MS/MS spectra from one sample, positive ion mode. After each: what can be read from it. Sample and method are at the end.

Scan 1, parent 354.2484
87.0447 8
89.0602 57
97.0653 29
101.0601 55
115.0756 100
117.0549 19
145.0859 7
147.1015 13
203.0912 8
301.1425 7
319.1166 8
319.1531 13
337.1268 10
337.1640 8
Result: C16H36NO7+; most likely C16H32O7 as [M+NH4]+. No structure assigned. (p = 0.93). RT 298 s.
Fragment ions: 87.0447 = C4H7O2+ | 89.0602 = C4H9O2+ | 97.0653 = C6H9O+ | 101.0601 = C5H9O2+ | 115.0756 = C6H11O2+ | 117.0549 = C5H9O3+ | 145.0859 = C7H13O3+ | 147.1015 = C7H15O3+

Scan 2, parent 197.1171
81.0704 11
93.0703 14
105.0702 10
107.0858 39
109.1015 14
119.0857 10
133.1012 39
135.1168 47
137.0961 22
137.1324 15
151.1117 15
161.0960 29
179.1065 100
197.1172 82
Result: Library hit: Loliolide; C11H16O3; [M+H]+; CC1(C)CC(O)CC2(C)OC(=O)C=C12. Compound class: Benzofurans. RT 301 s.
Fragment ions: 81.0704 = C6H9+ | 93.0703 = C7H9+ | 105.0702 = C8H9+ (C3H8O3 lost) | 107.0858 = C8H11+ (C3H6O3 lost) | 109.1015 = C8H13+ (C3H4O3 lost) | 119.0857 = C9H11+ (C2H6O3 lost) | 135.1168 = C10H15+ (CH2O3 lost) | 137.0961 = C9H13O+ (C2H4O2 lost) | 151.1117 = C10H15O+ (CH2O2 lost) | 161.0960 = C11H13O+ (2 H2O lost) | 179.1065 = C11H15O2+ (H2O lost) | 197.1172 = C11H17O3+ (precursor)

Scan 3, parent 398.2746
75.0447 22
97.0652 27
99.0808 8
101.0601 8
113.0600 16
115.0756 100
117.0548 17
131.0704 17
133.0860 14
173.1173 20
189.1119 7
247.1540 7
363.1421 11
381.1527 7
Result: C18H40NO8+; most likely C18H36O8 as [M+NH4]+. No structure assigned. (p = 0.96). RT 303 s.
Fragment ions: 75.0447 = C3H7O2+ | 97.0652 = C6H9O+ | 99.0808 = C6H11O+ | 101.0601 = C5H9O2+ | 113.0600 = C6H9O2+ | 115.0756 = C6H11O2+ | 117.0548 = C5H9O3+ | 131.0704 = C6H11O3+ | 173.1173 = C9H17O3+ | 189.1119 = C9H17O4+

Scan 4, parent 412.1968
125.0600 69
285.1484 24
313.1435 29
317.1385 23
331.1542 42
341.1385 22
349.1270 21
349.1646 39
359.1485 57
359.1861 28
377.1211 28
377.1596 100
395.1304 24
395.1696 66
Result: C20H30NO8+; most likely C20H26O8 as [M+NH4]+. No structure assigned. (p = 0.97). RT 306 s.
Fragment ions: 125.0600 = C7H9O2+ | 285.1484 = C18H21O3+ | 313.1435 = C19H21O4+ (CH9NO4 lost) | 317.1385 = C18H21O5+ (C2H9NO3 lost) | 331.1542 = C19H23O5+ (CH7NO3 lost) | 341.1385 = C20H21O5+ (H9NO3 lost) | 349.1646 = C19H25O6+ (CH5NO2 lost) | 359.1485 = C20H23O6+ (2 H2O + NH3 lost) | 377.1596 = C20H25O7+ (H2O + NH3 lost) | 395.1696 = C20H27O8+ (NH3 lost)

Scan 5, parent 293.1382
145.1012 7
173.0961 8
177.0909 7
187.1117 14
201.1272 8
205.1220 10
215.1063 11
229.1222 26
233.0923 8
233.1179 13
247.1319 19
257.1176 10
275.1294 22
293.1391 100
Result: Composition C16H21O5+; not identified further. (p = 1.00). RT 308 s.
Fragment ions: 145.1012 = C11H13+ | 173.0961 = C12H13O+ | 177.0909 = C11H13O2+ | 187.1117 = C13H15O+ | 201.1272 = C14H17O+ (C2H4O4 lost) | 205.1220 = C13H17O2+ (C3H4O3 lost) | 215.1063 = C14H15O2+ (C2H6O3 lost) | 229.1222 = C15H17O2+ (CH2O2 + H2O lost) | 233.1179 = C14H17O3+ (C2H4O2 lost) | 257.1176 = C16H17O3+ (2 H2O lost) | 293.1391 = C16H21O5+ (precursor)

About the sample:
Source given for the study: environmental samples
Mass spectrometer: Q Exactive
Preparation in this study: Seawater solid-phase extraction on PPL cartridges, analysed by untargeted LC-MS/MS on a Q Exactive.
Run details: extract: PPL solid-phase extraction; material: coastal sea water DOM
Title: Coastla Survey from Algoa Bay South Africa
